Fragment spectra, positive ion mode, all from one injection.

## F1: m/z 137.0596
81.0701, 138 = C6H9+ loss of C2O2;
91.0541, 41 = C7H7+ loss of CH2O2;
94.0410, 37 = C6H6O+•;
95.0856, 62;
96.0446, 53;
109.0642, 42 = C7H9O+ loss of CO;
109.1010, 79;
119.0142, 36;
122.0362, 52 = C7H6O2+•;
137.0597, 999 = precursor
Ion C8H9O2+, likely [M+H]+ of C8H8O2; structure open. Observed at 4.1 min.
Ranked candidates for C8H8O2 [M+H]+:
alpha-Methyl-2-furanacrolein, CC(C=O)=Cc1ccco1 40%
3-(3-Furanyl)-2-methyl-2-propenal, CC(C=O)=Cc1ccoc1 5%
3-(furan-2-yl)but-2-enal, CC(=CC=O)c1ccco1 5%
something else 50%

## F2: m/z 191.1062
95.0851, 24 = C7H11+ loss of C5H4O2;
107.0855, 50 = C8H11+ loss of C4H4O2;
121.1011, 87 = C9H13+ loss of C3H2O2;
135.0801, 183 = C9H11O+ loss of C3H4O;
135.1163, 37 = C10H15+ loss of C2O2;
145.1010, 84 = C11H13+ loss of CH2O2;
163.1121, 159 = C11H15O+ loss of CO;
173.0960, 134 = C12H13O+ loss of H2O;
176.0838, 93 = C11H12O2+•;
191.1064, 999 = precursor
Ion formula C12H15O2+; adduct and structure open. Observed at 5.2 min.

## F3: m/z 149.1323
65.0388, 78 = C5H5+ loss of C6H12;
79.0544, 128 = C6H7+ loss of C5H10;
81.0700, 347 = C6H9+ loss of C5H8;
91.0542, 64 = C7H7+ loss of C4H10;
93.0698, 651 = C7H9+ loss of C4H8;
105.0334, 142;
107.0857, 433 = C8H11+ loss of C3H6;
121.0285, 302;
121.1011, 375 = C9H13+ loss of C2H4;
149.1325, 999 = precursor
Ion formula C11H17+; adduct and structure open. Observed at 6.7 min.

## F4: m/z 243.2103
119.0853, 55 = C9H11+ loss of C9H16;
131.0854, 253 = C10H11+ loss of C8H16;
145.1004, 56 = C11H13+ loss of C7H14;
149.1321, 53 = C11H17+ loss of C7H10;
153.9508, 46;
159.1174, 104 = C12H15+ loss of C6H12;
161.1329, 91 = C12H17+ loss of C6H10;
173.1327, 225 = C13H17+ loss of C5H10;
187.1475, 56 = C14H19+ loss of C4H8;
243.2108, 999 = precursor
Ion formula C18H27+; adduct and structure open. Observed at 6.8 min.
Ranked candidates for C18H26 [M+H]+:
octadeca-8,10-dien-6,12-diyne, CCCCCC#CC=CC=CC#CCCCCC 10%
something else 90%

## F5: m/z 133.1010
55.0547, 15;
91.0542, 134 = C7H7+ loss of C3H6;
92.0574, 8;
93.0698, 20 = C7H9+ loss of C3H4;
105.0699, 403 = C8H9+ loss of C2H4;
115.0541, 16;
117.0699, 20 = C9H9+ loss of CH4;
118.0780, 25;
131.0856, 89;
133.1011, 999 = precursor
Ion formula C10H13+; adduct and structure open. Observed at 7.1 min.

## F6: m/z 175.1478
91.0543, 49 = C7H7+ loss of C6H12;
92.9001, 71;
93.0699, 57 = C7H9+ loss of C6H10;
105.0698, 136 = C8H9+ loss of C5H10;
119.0855, 382 = C9H11+ loss of C4H8;
133.1009, 394 = C10H13+ loss of C3H6;
133.9272, 44;
147.1167, 76 = C11H15+ loss of C2H4;
151.9379, 275;
175.1481, 999 = precursor
Ion formula C13H19+; adduct and structure open. Observed at 7.3 min.

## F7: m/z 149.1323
67.0545, 51 = C5H7+ loss of C6H10;
69.0701, 52 = C5H9+ loss of C6H8;
79.0546, 45 = C6H7+ loss of C5H10;
81.0700, 218 = C6H9+ loss of C5H8;
93.0699, 705 = C7H9+ loss of C4H8;
105.0335, 56;
107.0855, 488 = C8H11+ loss of C3H6;
121.0283, 177;
121.1011, 317 = C9H13+ loss of C2H4;
149.1327, 999 = precursor
Ion formula C11H17+; adduct and structure open. Observed at 7.3 min.

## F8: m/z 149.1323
65.0391, 45 = C5H5+ loss of C6H12;
67.0546, 78 = C5H7+ loss of C6H10;
69.0702, 85 = C5H9+ loss of C6H8;
79.0545, 168 = C6H7+ loss of C5H10;
81.0701, 300 = C6H9+ loss of C5H8;
93.0698, 626 = C7H9+ loss of C4H8;
107.0856, 509 = C8H11+ loss of C3H6;
121.0283, 162;
121.1012, 176 = C9H13+ loss of C2H4;
149.1324, 999 = precursor
Ion formula C11H17+; adduct and structure open. Observed at 7.9 min.

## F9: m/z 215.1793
95.0854, 92 = C7H11+ loss of C9H12;
107.0856, 122 = C8H11+ loss of C8H12;
121.1010, 47 = C9H13+ loss of C7H10;
131.0856, 186 = C10H11+ loss of C6H12;
133.9289, 131;
145.1007, 165 = C11H13+ loss of C5H10;
151.9397, 300;
159.1168, 304 = C12H15+ loss of C4H8;
173.1325, 256 = C13H17+ loss of C3H6;
215.1794, 999 = precursor
Ion formula C16H23+; adduct and structure open. Observed at 8.0 min.

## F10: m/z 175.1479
69.0701, 82 = C5H9+ loss of C8H10;
81.0699, 32 = C6H9+ loss of C7H10;
95.0854, 98 = C7H11+ loss of C6H8;
105.0699, 92 = C8H9+ loss of C5H10;
119.0855, 532 = C9H11+ loss of C4H8;
133.1012, 395 = C10H13+ loss of C3H6;
133.9289, 35;
147.1170, 111 = C11H15+ loss of C2H4;
151.9397, 221;
175.1480, 999 = precursor
Ion formula C13H19+; adduct and structure open. Observed at 8.0 min.

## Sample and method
Species: Mus musculus
Acquired on: Q Exactive
Study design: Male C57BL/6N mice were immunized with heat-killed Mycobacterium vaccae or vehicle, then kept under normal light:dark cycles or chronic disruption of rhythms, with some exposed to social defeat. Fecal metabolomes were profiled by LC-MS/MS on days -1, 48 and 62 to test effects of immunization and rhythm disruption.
Social defeat: SD
Material: feces
Time: day 48
Setting: chronic disruption of rhythms
Latitude and longitude as deposited: 40.10 N, 107.25 W
Method: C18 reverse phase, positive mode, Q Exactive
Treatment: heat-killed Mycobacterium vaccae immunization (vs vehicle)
Strain: C57BL/6N
Project: ONR Primary - Stool
